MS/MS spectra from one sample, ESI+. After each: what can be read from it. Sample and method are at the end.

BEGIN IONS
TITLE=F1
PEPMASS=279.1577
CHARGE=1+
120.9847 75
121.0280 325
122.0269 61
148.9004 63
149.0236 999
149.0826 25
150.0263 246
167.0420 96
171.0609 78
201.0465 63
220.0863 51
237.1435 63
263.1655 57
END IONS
C16H23O4+; most likely C16H22O4 as [M+H]+. No structure assigned. Likely class: Benzene and substituted derivatives. RT = 6.3 min.
Fragment ions: 121.0280 C7H5O2+; 149.0236 C8H5O3+
Candidates for C16H22O4 [M+H]+, with the chance of each: 0.43 Dibutyl phthalate, CCCCOC(=O)c1ccccc1C(=O)OCCCC; 0.08 Diisobutyl phthalate, CC(C)COC(=O)c1ccccc1C(=O)OCC(C)C; 0.49 none of these

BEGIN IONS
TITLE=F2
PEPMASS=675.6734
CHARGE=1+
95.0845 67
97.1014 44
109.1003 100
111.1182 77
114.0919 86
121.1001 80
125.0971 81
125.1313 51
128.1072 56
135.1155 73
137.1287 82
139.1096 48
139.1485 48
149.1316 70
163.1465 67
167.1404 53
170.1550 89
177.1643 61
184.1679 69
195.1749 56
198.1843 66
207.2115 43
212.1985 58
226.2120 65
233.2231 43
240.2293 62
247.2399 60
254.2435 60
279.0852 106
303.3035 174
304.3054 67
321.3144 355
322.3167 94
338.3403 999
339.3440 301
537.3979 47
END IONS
The ion is C44H87N2O2+. Likely class: Fatty Acyls. RT = 8.3 min.
Fragment ions: 95.0845 C7H11+; 97.1014 C7H13+; 109.1003 C8H13+; 111.1182 C8H15+; 114.0919 C6H12NO+; 121.1001 C9H13+; 125.0971 C8H13O+; 125.1313 C9H17+; 128.1072 C7H14NO+; 135.1155 C10H15+; 139.1485 C10H19+; 149.1316 C11H17+; 163.1465 C7H19N2O2+; 170.1550 C10H20NO+; 177.1643 C13H21+; 195.1749 C13H23O+; 198.1843 C12H24NO+; 207.2115 C15H27+; 233.2231 C12H29N2O2+; 321.3144 C22H41O+; 338.3403 C22H44NO+

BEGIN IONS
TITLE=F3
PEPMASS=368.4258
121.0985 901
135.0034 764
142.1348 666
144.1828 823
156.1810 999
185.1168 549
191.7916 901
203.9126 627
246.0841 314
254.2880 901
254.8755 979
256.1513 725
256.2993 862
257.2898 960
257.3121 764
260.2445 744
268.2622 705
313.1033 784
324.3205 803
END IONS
Unknown. RT = 6.5 min

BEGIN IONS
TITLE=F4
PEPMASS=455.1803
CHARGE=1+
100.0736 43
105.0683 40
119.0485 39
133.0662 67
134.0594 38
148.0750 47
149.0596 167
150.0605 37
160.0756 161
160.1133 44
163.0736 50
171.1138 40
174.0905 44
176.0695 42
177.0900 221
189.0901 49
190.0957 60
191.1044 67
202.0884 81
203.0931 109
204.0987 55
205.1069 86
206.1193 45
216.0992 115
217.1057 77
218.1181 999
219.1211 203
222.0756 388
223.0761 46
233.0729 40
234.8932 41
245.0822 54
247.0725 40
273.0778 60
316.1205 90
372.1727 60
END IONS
[M+H]+ of C24H26N2O7; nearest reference c1c(C(=O)OC)cc(NC(=O)CN2CCc3cc4c(cc3C2)OCCCO4)cc1C(=O)OC, or a close isomer. RT = 4.2 min.
Fragment ions: 105.0683 C8H9+; 119.0485 C8H7O+; 133.0662 C9H9O+; 148.0750 C9H10NO+; 149.0596 C9H9O2+; 160.0756 C10H10NO+; 163.0736 C5H11N2O4+; 174.0905 C11H12NO+; 176.0695 C10H10NO2+; 177.0900 C11H13O2+; 189.0901 C12H13O2+; 191.1044 C7H15N2O4+; 202.0884 C12H12NO2+; 203.0931 C9H15O5+; 205.1069 C9H17O5+; 217.1057 C10H17O5+; 218.1181 C13H16NO2+; 222.0756 C11H12NO4+; 247.0725 C12H11N2O4+

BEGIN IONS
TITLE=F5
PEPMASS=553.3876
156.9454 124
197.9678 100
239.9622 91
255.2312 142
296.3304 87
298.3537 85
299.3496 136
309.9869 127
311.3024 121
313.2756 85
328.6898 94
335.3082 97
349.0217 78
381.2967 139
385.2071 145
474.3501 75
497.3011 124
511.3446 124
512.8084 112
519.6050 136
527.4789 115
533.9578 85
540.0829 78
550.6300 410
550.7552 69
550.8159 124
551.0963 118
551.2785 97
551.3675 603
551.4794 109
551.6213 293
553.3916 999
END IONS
No annotation. RT = 8.6 min

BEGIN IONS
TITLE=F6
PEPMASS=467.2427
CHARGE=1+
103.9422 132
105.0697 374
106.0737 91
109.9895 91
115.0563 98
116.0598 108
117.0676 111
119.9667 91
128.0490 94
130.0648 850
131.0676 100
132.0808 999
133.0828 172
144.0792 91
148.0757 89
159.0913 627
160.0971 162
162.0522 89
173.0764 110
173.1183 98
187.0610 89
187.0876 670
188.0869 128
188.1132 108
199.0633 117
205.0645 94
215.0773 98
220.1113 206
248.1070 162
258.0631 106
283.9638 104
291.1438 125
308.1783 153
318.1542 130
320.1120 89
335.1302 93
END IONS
C29H31N4O2+; most likely C29H30N4O2 as [M+H]+. No structure assigned. RT = 4.4 min.
Fragment ions: 105.0697 C8H9+; 115.0563 C9H7+; 117.0676 C4H9N2O2+; 128.0490 C9H6N+; 130.0648 C9H8N+; 132.0808 C9H10N+; 148.0757 C9H10NO+; 159.0913 C10H11N2+; 187.0610 C9H7N4O+; 187.0876 C11H11N2O+; 205.0645 C15H9O+; 248.1070 C17H14NO+; 308.1783 C19H22N3O+; 335.1302 C22H15N4+
Candidates for C29H30N4O2 [M+H]+, with the chance of each: 0.19 Cc1ccc(CNC(=O)C(Cc2c[nH]c3ccccc23)NC(=O)C2Cc3ccccc3CN2)cc1; 0.19 CC(NC(=O)C(Cc1c[nH]c2ccccc12)NC(=O)C1Cc2ccccc2CN1)c1ccccc1; 0.10 CCc1ccc(NC(=O)C(Cc2c[nH]c3ccccc23)NC(=O)C2Cc3ccccc3CN2)cc1; 0.05 Cc1cc(C)cc(NC(=O)C(Cc2c[nH]c3ccccc23)NC(=O)C2Cc3ccccc3CN2)c1; 0.05 Cc1ccc(NC(=O)C(Cc2c[nH]c3ccccc23)NC(=O)C2Cc3ccccc3CN2)cc1C; 0.42 none of these

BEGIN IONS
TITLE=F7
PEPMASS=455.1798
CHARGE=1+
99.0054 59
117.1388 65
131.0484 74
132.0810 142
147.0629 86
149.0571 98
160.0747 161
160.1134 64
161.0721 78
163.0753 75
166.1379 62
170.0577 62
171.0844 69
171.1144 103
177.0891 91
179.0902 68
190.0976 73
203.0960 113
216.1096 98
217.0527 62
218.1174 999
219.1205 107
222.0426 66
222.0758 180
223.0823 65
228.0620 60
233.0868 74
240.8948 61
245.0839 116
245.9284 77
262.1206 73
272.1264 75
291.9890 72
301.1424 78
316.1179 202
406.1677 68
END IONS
COC(=O)c1cc(NC(=O)CN2CCc3cc4c(cc3C2)OCCCO4)cc(C(=O)OC)c1; C24H26N2O7, [M+H]+. No standard was run. RT = 4.2 min.
Fragment ions: 117.1388 C6H17N2+; 131.0484 C9H7O+; 132.0810 C9H10N+; 149.0571 C4H9N2O4+; 160.0747 C10H10NO+; 160.1134 C11H14N+; 161.0721 C9H9N2O+; 163.0753 C10H11O2+; 171.1144 C8H15N2O2+; 177.0891 C6H13N2O4+; 179.0902 C7H15O5+; 218.1174 C13H16NO2+; 222.0758 C11H12NO4+; 223.0823 C8H15O7+; 316.1179 C17H18NO5+
Candidates for C24H26N2O7 [M+H]+, with the chance of each: 0.98 COC(=O)c1cc(NC(=O)CN2CCc3cc4c(cc3C2)OCCCO4)cc(C(=O)OC)c1; 0.02 none of these

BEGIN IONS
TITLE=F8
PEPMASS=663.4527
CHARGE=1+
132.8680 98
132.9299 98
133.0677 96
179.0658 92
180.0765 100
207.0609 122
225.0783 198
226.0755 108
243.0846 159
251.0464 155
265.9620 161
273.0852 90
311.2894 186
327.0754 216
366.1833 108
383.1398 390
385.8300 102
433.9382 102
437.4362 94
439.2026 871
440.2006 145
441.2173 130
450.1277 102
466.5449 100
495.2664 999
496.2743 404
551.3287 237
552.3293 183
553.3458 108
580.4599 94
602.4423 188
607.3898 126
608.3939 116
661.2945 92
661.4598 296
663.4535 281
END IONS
The ion is C42H64O4P+. RT = 8.6 min.
Fragment ions: 251.0464 C12H12O4P+; 327.0754 C18H16O4P+; 383.1398 C22H24O4P+; 439.2026 C26H32O4P+; 441.2173 C26H34O4P+; 495.2664 C30H40O4P+; 551.3287 C34H48O4P+; 553.3458 C34H50O4P+; 607.3898 C38H56O4P+; 663.4535 precursor
Candidates for C42H63O4P [M+H]+, with the chance of each: 0.18 Tris(2,4-di-tert-butylphenyl)phosphate, CC(C)(C)c1ccc(OP(=O)(Oc2ccc(C(C)(C)C)cc2C(C)(C)C)Oc2ccc(C(C)(C)C)cc2C(C)(C)C)c(C(C)(C)C)c1; 0.04 tris(2,6-ditert-butylphenyl) phosphate, CC(C)(C)c1cccc(C(C)(C)C)c1OP(=O)(Oc1c(C(C)(C)C)cccc1C(C)(C)C)Oc1c(C(C)(C)C)cccc1C(C)(C)C; 0.04 tris(2,5-ditert-butylphenyl) phosphate, CC(C)(C)c1ccc(C(C)(C)C)c(OP(=O)(Oc2cc(C(C)(C)C)ccc2C(C)(C)C)Oc2cc(C(C)(C)C)ccc2C(C)(C)C)c1; 0.74 none of these

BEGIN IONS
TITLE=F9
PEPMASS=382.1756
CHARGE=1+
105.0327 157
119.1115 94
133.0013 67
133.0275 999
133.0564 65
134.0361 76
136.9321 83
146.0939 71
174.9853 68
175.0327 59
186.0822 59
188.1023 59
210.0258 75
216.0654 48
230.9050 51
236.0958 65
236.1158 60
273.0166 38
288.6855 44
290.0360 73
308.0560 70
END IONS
The ion is C21H24N3O4+. RT = 4.4 min.
Fragment ions: 105.0327 C7H5O+; 134.0361 C6H4N3O+; 146.0939 C5H12N3O2+; 188.1023 C7H14N3O3+; 216.0654 C12H10NO3+
Candidates for C21H20N2O4 [M+NH4]+, with the chance of each: 0.30 CCc1ccccc1NC(=O)C1CCC(=O)N1C1OC(=O)c2ccccc21; 0.15 CCc1ccc(NC(=O)C2CCC(=O)N2C2OC(=O)c3ccccc32)cc1; 0.13 Cc1ccc(NC(=O)C2CCC(=O)N2C2OC(=O)c3ccccc32)c(C)c1; 0.04 Cc1cccc(NC(=O)C2CCC(=O)N2C2OC(=O)c3ccccc32)c1C; 0.38 none of these

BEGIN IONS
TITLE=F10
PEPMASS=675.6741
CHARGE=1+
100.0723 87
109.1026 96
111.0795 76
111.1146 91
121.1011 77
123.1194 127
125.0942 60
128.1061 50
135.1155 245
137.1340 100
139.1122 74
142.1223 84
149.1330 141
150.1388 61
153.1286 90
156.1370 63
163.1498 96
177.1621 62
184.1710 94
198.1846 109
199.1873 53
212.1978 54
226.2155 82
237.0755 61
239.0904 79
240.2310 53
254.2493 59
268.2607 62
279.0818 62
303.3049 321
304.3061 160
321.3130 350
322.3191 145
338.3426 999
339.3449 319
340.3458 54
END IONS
The ion is C44H87N2O2+. Likely class: Fatty Acyls. RT = 8.4 min.
Fragment ions: 109.1026 C8H13+; 111.0795 C7H11O+; 121.1011 C9H13+; 128.1061 C7H14NO+; 135.1155 C10H15+; 137.1340 C10H17+; 139.1122 C9H15O+; 142.1223 C8H16NO+; 149.1330 C11H17+; 153.1286 C10H17O+; 156.1370 C9H18NO+; 163.1498 C12H19+; 177.1621 C8H21N2O2+; 184.1710 C11H22NO+; 198.1846 C12H24NO+; 226.2155 C14H28NO+; 240.2310 C15H30NO+; 254.2493 C16H32NO+; 321.3130 C22H41O+; 338.3426 C22H44NO+

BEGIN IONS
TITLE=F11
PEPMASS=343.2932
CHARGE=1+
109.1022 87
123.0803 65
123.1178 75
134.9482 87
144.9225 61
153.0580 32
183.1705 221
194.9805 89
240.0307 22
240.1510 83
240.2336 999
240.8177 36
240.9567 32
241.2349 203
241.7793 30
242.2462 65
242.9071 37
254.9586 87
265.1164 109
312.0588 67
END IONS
The ion is C19H39N2O3+. RT = 4.8 min.
Fragment ions: 109.1022 C8H13+; 123.0803 C8H11O+; 123.1178 C9H15+; 240.2336 C15H30NO+; 242.2462 C15H32NO+

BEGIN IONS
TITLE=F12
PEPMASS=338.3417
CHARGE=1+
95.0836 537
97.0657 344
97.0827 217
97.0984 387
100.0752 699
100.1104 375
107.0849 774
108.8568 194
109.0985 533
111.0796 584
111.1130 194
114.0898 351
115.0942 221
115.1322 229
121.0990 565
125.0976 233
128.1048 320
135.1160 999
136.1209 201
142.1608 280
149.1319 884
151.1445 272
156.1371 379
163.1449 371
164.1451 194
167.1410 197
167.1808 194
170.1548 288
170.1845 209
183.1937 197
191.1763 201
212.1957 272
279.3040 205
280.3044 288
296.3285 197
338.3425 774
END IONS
The ion is C22H44NO+. RT = 8.4 min.
Fragment ions: 97.0657 C6H9O+; 100.0752 C5H10NO+; 100.1104 C6H14N+; 107.0849 C8H11+; 111.0796 C7H11O+; 114.0898 C6H12NO+; 125.0976 C8H13O+; 135.1160 C10H15+; 142.1608 C9H20N+; 149.1319 C11H17+; 156.1371 C9H18NO+; 164.1451 C11H18N+; 167.1808 C12H23+; 170.1548 C10H20NO+; 279.3040 C20H39+; 296.3285 C20H42N+; 338.3425 precursor

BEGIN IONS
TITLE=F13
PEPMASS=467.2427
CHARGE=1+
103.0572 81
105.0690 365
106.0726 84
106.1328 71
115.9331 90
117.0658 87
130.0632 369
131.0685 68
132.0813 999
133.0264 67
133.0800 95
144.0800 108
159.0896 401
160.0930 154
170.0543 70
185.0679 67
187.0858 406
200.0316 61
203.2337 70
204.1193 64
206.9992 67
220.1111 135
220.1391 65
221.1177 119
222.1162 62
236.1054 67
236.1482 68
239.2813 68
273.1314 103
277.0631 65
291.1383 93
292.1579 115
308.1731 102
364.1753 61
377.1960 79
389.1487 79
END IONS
[M+H]+ of C29H30N4O2; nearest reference CC(NC(=O)C(Cc1c[nH]c2ccccc12)NC(=O)C1Cc2ccccc2CN1)c1ccccc1, or a close isomer. RT = 4.4 min.
Fragment ions: 105.0690 C8H9+; 130.0632 C4H8N3O2+; 132.0813 C9H10N+; 144.0800 C10H10N+; 159.0896 C5H11N4O2+; 187.0858 C11H11N2O+; 308.1731 C19H22N3O+

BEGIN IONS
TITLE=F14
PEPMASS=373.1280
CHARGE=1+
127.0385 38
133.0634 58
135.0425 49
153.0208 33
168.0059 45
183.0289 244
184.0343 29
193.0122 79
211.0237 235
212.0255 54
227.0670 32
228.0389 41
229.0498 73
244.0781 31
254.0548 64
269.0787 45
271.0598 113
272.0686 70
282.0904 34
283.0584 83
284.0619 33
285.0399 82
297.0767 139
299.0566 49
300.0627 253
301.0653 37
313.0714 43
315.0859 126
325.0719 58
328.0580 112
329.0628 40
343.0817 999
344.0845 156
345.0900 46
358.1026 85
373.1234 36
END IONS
C20H21O7+; most likely C20H20O7 as [M+H]+. No structure assigned. RT = 5.3 min.
Fragment ions: 133.0634 C9H9O+; 135.0425 C8H7O2+; 183.0289 C8H7O5+; 193.0122 C9H5O5+; 211.0237 C9H7O6+; 229.0498 C13H9O4+; 269.0787 C16H13O4+; 271.0598 C15H11O5+; 283.0584 C16H11O5+; 285.0399 C15H9O6+; 297.0767 C17H13O5+; 299.0566 C16H11O6+; 313.0714 C17H13O6+; 315.0859 C17H15O6+; 325.0719 C18H13O6+; 343.0817 C18H15O7+

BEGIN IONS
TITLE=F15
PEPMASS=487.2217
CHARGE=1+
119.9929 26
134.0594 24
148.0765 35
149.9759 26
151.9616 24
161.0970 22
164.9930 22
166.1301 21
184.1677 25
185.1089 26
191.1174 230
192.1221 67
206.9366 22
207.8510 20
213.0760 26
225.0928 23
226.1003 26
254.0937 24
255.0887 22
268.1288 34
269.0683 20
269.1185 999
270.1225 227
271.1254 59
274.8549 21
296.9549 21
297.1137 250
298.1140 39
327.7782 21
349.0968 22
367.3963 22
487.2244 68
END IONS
C29H30N2O5, [M+H]+: Cc1c(CC(=O)N2CC3CC(C2)c2cccc(=O)n2C3)c(=O)oc2cc3occ(C(C)(C)C)c3cc12 or an isomer (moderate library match). RT = 5.1 min.
Fragment ions: 148.0765 C9H10NO+; 191.1174 C11H15N2O+; 269.1185 C17H17O3+; 297.1137 C18H17O4+; 487.2244 precursor

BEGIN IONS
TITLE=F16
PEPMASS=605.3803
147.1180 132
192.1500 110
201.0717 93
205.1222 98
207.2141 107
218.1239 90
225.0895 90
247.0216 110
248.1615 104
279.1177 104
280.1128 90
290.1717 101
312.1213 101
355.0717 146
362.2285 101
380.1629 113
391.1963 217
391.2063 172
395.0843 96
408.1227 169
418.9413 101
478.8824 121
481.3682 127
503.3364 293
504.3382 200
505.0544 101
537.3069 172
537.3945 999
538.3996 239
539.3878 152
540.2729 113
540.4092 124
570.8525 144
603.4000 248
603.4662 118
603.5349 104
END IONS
Unassigned. RT = 7.9 min

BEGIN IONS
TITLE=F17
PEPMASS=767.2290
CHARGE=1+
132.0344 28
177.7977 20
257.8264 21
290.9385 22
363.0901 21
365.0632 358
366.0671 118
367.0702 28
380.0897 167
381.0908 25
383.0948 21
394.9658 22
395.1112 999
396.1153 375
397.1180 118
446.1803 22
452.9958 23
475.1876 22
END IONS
The ion is C40H40NaO14+. RT = 5.2 min

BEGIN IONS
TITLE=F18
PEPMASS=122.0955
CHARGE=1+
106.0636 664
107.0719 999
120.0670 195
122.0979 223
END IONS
C8H12N+; most likely C8H11N as [M+H]+. No structure assigned. RT = 8.6 min.
Fragment ions: 106.0636 C7H8N+; 122.0979 precursor
Candidates for C8H11N [M+H]+, with the chance of each: 0.37 N,N-Dimethylaniline, CN(C)c1ccccc1; 0.13 3,5-Xylidine, Cc1cc(C)cc(N)c1; 0.11 3,4-Dimethylaniline, Cc1ccc(N)cc1C; 0.09 2,4,6-Trimethylpyridine, Cc1cc(C)nc(C)c1; 0.30 none of these

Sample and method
MS platform: maXis
Preparation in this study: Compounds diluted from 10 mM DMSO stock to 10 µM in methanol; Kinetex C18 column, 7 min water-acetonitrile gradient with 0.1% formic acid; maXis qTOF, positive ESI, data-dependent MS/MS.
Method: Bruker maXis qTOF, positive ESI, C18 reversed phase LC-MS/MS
Material: natural product library compound MLS001140934
Run type: standard
Dataset: NIH Natural Products Library
MassIVE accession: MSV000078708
